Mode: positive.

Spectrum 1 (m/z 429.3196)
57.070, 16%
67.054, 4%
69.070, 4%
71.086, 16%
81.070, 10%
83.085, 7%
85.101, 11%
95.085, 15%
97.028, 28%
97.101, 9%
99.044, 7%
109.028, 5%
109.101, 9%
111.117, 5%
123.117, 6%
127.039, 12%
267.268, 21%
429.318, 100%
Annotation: Main product ions: 267.268 C18H35O+, 97.028 C5H5O2+, 71.086 C5H11+. The ion is C24H45O6+. (p = 0.97). Observed at 443 s.

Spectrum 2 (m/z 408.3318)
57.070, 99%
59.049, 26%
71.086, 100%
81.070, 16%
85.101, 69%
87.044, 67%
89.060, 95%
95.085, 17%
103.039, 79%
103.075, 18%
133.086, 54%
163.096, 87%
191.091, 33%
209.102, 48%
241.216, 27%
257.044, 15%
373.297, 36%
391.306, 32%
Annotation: Peaks explained: 71.086 C5H11+, 57.070 C4H9+. The ion is C21H46NO6+. (p = 0.99). Observed at 443 s.

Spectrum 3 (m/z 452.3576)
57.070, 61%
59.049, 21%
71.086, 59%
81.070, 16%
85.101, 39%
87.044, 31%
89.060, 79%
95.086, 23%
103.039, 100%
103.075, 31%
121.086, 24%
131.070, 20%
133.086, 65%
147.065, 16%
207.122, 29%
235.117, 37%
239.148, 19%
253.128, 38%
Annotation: Fragment formulas: 133.086 C6H13O3+, 103.039 C4H7O3+, 89.060 C4H9O2+, 85.101 C6H13+, 71.086 C5H11+, 57.070 C4H9+. C23H50NO7+; most likely C23H46O7 as [M+NH4]+. No structure assigned. Likely class: Carboxylic acids and derivatives. (p = 0.95). Observed at 455 s.
Ranked candidates for C23H46O7 [M+NH4]+: CCCCCCCCCCCCCOCCOCCOCCOCCOCC(=O)O (0.30) | CCCCCCCCCCCCCOC(=O)COCCOCCOCCOCCO (0.18) | something else (0.52)

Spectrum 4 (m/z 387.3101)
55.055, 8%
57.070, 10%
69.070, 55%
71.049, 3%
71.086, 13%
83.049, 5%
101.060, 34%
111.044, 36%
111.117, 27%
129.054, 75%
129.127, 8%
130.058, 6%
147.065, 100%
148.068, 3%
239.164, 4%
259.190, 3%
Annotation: Fragments: 147.065 C6H11O4+, 129.054 C6H9O3+, 111.117 C8H15+, 111.044 C6H7O2+, 101.060 C5H9O2+, 69.070 C5H9+. C22H43O5+; most likely C22H42O5 as [M+H]+. No structure assigned. Likely class: Fatty Acyls. (p = 0.98). Observed at 457 s.

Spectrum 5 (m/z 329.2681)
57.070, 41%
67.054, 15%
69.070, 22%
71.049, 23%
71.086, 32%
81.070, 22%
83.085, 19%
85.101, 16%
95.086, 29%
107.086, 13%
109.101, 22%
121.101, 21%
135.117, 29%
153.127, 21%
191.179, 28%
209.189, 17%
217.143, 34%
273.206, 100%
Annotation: Fragment formulas: 273.206 C15H29O4+, 217.143 C11H21O4+, 71.086 C5H11+, 57.070 C4H9+. The ion is C19H37O4+. (p = 0.99). Observed at 463 s.

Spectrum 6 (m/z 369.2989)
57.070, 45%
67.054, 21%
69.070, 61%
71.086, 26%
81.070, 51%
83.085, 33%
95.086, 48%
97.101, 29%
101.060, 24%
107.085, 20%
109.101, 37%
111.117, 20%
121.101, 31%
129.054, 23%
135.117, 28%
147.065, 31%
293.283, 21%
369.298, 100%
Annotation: Fragment formulas: 95.086 C7H11+, 81.070 C6H9+, 69.070 C5H9+. The ion is C22H41O4+. (p = 1.00). Observed at 465 s.

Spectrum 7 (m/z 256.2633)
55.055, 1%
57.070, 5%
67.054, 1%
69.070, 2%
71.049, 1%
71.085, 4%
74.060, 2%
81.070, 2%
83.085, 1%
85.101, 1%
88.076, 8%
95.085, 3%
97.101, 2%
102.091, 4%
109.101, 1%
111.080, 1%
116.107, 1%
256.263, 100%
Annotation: Peaks explained: 102.091 C5H12NO+, 88.076 C4H10NO+, 57.070 C4H9+. Level 2: Palmitamide | C16H33NO | [M+H]+ | CCCCCCCCCCCCCCCC(N)=O The spectrum does not place double bonds or branches. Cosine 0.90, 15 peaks. Observed at 465 s.

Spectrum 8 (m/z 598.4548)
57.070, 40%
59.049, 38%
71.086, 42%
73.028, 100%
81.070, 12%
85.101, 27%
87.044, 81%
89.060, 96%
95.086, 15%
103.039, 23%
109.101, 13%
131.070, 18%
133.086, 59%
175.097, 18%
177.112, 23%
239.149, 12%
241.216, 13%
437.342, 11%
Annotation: Main product ions: 133.086 C6H13O3+, 89.060 C4H9O2+, 87.044 C4H7O2+, 73.028 C3H5O2+. C30H64NO10+; most likely C30H60O10 as [M+NH4]+. No structure assigned. Likely class: Carboxylic acids and derivatives. (p = 0.93). Observed at 475 s.
Ranked candidates for C30H60O10 [M+NH4]+: CCCCCCCCCCCCCOCCOCCOCCOCCOCCOCCOCCOCCOC=O (in silico) (0.18) | CCCCCCCCCCCCCOCCOCCOCCOCCOCCOCCOCCOCCC(=O)O (0.04) | something else (0.78)

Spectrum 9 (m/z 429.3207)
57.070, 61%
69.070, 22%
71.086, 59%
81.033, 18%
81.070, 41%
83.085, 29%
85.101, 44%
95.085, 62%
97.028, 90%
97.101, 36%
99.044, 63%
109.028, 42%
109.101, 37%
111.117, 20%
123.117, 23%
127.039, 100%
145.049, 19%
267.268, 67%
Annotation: Main product ions: 127.039 C6H7O3+, 97.028 C5H5O2+. The ion is C24H45O6+. (p = 0.99). Observed at 476 s.

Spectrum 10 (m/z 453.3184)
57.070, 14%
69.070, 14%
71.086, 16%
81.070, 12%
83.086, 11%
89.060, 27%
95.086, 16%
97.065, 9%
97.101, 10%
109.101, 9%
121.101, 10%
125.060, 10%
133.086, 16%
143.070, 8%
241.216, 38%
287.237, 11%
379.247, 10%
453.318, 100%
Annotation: The ion is C24H46NaO6+. Another ion of the same compound would help confirm this. (p = 0.95). Observed at 492 s.

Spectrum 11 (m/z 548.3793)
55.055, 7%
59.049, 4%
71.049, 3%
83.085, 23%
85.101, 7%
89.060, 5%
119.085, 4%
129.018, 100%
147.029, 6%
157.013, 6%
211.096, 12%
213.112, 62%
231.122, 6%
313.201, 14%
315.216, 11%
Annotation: Peaks explained: 315.216 C17H31O5+, 313.201 C17H29O5+, 213.112 C11H17O4+, 211.096 C11H15O4+, 129.018 C5H5O4+, 83.085 C6H11+. C28H54NO9+; most likely C28H50O9 as [M+NH4]+. No structure assigned. (p = 0.92). Observed at 496 s.

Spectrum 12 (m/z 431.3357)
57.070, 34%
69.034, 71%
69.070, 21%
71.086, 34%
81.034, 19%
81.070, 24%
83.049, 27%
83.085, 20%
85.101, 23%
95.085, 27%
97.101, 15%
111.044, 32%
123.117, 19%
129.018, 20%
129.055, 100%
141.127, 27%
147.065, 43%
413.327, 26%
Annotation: The ion is C24H47O6+. (p = 1.00). Observed at 499 s.
Ranked candidates: Sorbitan stearate, CCCCCCCCCCCCCCCCCC(=O)OCC(O)C1OCC(O)C1O as [M+H]+ (0.28) | CCCCCCCCCCCCCCCCCC(=O)OC(CO)C(O)C(O)C(O)CO as [M+H-H2O]+ (0.19) | [(2S,3R,4R,5R)-2,3,4,5,6-pentahydroxyhexyl] octadecanoate, CCCCCCCCCCCCCCCCCC(=O)OCC(O)C(O)C(O)C(O)CO as [M+H-H2O]+ (0.16) | CCCCCCCCCCCCCCCCCC(=O)OC(CO)C1OCC(O)C1O as [M+H]+ (0.06) | CCCCCCCCCCCCCCCCCC(=O)OC1COC(C(O)CO)C1O as [M+H]+ (0.04) | something else (0.27)

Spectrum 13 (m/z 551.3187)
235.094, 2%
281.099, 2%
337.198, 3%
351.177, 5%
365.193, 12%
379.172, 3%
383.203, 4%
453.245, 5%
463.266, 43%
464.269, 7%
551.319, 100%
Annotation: Fragments: 463.266 C24H40NaO7+, 453.245 C22H38NaO8+, 383.203 C18H32NaO7+, 379.172 C18H28NaO7+, 365.193 C18H30NaO6+, 351.177 C17H28NaO6+. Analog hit: Butyryl trihexyl citrate | CCCCCCOC(=O)CC(CC(=O)OCCCCCC)(OC(=O)CCC)C(=O)OCCCCCC | [M+Na]+ | delta +13.9793 | +O -H2. 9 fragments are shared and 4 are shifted. Ion C28H48NaO9+, neutral C28H48O9. Most simply CH2 oxidized to a carbonyl, position undetermined. Treat the relationship as a lead only. Observed at 506 s.

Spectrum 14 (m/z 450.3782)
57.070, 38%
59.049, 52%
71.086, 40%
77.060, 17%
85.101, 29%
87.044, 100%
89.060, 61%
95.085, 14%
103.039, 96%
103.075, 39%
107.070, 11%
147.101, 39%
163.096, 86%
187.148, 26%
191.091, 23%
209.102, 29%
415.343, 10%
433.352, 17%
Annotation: Fragment formulas: 163.096 C7H15O4+, 103.039 C4H7O3+, 87.044 C4H7O2+, 59.049 C3H7O+. C24H52NO6+; most likely C24H48O6 as [M+NH4]+. No structure assigned. (p = 0.97). Observed at 522 s.
Ranked candidates for C24H48O6 [M+NH4]+: 2-[2-[2-(2-hexadecoxyethoxy)ethoxy]ethoxy]acetic acid, CCCCCCCCCCCCCCCCOCCOCCOCCOCC(=O)O (0.28) | CCCCCCCCCCCCCCCCOC(=O)COCCOCCOCCO (in silico) (0.04) | something else (0.68)

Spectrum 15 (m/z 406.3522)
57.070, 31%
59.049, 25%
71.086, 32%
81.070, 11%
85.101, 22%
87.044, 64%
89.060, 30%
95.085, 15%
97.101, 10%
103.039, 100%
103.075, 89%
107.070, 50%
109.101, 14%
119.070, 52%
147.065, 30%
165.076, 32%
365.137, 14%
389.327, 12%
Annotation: Main product ions: 119.070 C5H11O3+, 103.075 C5H11O2+, 103.039 C4H7O3+, 87.044 C4H7O2+. C22H48NO5+; most likely C22H44O5 as [M+NH4]+. No structure assigned. (p = 0.78). Observed at 523 s.
Ranked candidates for C22H44O5 [M+NH4]+: 2-[2-(2-hexadecoxyethoxy)ethoxy]acetic acid, CCCCCCCCCCCCCCCCOCCOCCOCC(=O)O (0.12) | CCCCCCCCCCCCCCCCOC(=O)COCCOCCO (in silico) (0.05) | something else (0.83)

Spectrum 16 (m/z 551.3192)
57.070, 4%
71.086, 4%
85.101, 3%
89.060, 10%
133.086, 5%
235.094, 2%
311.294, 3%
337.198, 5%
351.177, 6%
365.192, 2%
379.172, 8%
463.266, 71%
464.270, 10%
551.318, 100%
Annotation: Best ion formula, uncertain: C28H48NaO9+. (p = 0.82). Observed at 529 s.

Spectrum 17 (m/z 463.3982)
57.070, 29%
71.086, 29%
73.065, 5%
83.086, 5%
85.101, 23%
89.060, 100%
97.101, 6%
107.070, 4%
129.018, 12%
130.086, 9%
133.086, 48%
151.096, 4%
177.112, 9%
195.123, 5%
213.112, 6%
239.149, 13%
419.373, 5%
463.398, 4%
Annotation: C26H55O6+; most likely C26H54O6 as [M+H]+. No structure assigned. Likely class: Organooxygen compounds. (p = 0.94). Observed at 529 s.
Ranked candidates for C26H54O6 [M+H]+: 2-[2-[2-[2-(2-hexadecoxyethoxy)ethoxy]ethoxy]ethoxy]ethanol, CCCCCCCCCCCCCCCCOCCOCCOCCOCCOCCO (0.49) | something else (0.51)

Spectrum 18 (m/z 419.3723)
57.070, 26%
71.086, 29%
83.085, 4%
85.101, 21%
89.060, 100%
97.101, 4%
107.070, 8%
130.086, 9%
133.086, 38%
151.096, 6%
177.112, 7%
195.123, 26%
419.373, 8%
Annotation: Fragments: 195.123 C8H19O5+, 71.086 C5H11+, 57.070 C4H9+. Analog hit: 3,6,9,12-Tetraoxatetracosan-1-ol | CCCCCCCCCCCCOCCOCCOCCOCCO | [M+H]+ | delta +56.0626 | +C4H8. 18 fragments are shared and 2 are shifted. Likely C24H50O5, observed as [M+H]+. Reads as C4H8 more (longer chain). The link is tentative. Observed at 530 s.

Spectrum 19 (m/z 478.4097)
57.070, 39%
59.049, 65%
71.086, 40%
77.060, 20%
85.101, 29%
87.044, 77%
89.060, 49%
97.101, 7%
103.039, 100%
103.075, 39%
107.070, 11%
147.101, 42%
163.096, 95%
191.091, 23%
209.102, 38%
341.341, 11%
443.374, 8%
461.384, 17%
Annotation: Fragment formulas: 163.096 C7H15O4+, 147.101 C7H15O3+, 103.039 C4H7O3+, 87.044 C4H7O2+, 71.086 C5H11+, 59.049 C3H7O+. C26H56NO6+; most likely C26H52O6 as [M+NH4]+. No structure assigned. (p = 0.96). Observed at 558 s.
Ranked candidates for C26H52O6 [M+NH4]+: 2-[2-[2-(2-octadecoxyethoxy)ethoxy]ethoxy]acetic acid, CCCCCCCCCCCCCCCCCCOCCOCCOCCOCC(=O)O (0.23) | something else (0.77)

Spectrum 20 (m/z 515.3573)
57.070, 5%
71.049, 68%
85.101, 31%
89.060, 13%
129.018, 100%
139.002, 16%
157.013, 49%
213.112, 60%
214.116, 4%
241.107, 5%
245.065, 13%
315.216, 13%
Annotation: Peaks explained: 213.112 C11H17O4+, 157.013 C6H5O5+, 129.018 C5H5O4+, 71.049 C4H7O+. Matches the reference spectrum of Butyryl trihexyl citrate. Formula C28H50O8, ion [M+H]+, structure CCCCCCOC(=O)CC(CC(=O)OCCCCCC)(OC(=O)CCC)C(=O)OCCCCCC. Observed at 573 s.

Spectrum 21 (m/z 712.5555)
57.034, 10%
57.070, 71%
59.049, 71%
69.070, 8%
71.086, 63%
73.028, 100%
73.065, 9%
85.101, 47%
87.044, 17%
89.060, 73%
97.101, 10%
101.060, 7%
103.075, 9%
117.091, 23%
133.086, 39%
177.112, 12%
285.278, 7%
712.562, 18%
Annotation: Peaks explained: 73.028 C3H5O2+, 59.049 C3H7O+, 57.070 C4H9+. C37H78NO11+; most likely C37H74O11 as [M+NH4]+. No structure assigned. (p = 0.97). Observed at 577 s.
Ranked candidates for C37H74O11 [M+NH4]+: CCCCCCCCCCCCCCCCCCOCCOCCOCCOCCOCCOCCOCCOCCOCCC(=O)O (0.11) | something else (0.89)

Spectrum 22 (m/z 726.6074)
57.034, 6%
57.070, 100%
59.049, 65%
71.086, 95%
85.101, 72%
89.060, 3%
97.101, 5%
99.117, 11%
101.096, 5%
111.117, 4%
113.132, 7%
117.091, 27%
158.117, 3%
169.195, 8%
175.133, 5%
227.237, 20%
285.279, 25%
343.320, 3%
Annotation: Fragments: 85.101 C6H13+, 71.086 C5H11+, 57.070 C4H9+. C39H84NO10+; most likely C39H80O10 as [M+NH4]+. No structure assigned. (p = 0.93). Observed at 597 s.
Ranked candidates for C39H80O10 [M+NH4]+: CCCCCCCCCCCCOCC(C)OCC(C)OCC(C)OCC(C)OCC(C)OCC(C)OCC(C)OCC(C)OCC(C)O (in silico) (0.13) | CCCCCCCCCCCCOC(C)COC(C)COC(C)COC(C)COC(C)COC(C)COC(C)COC(C)COC(C)CO (0.10) | something else (0.77)

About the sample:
Source given for the study: built environment
MS platform: Q Exactive
Preparation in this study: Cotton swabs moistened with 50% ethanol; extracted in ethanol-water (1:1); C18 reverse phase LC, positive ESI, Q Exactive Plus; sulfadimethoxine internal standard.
Material: whiteboard surface swab
Surface location: 2nd floor west lounge
Setting: research building
Method: C18 positive ESI Q Exactive Plus
Extract: 50% ethanol
Title: Environmental metabolome of science and office buildings
Keywords: built environment
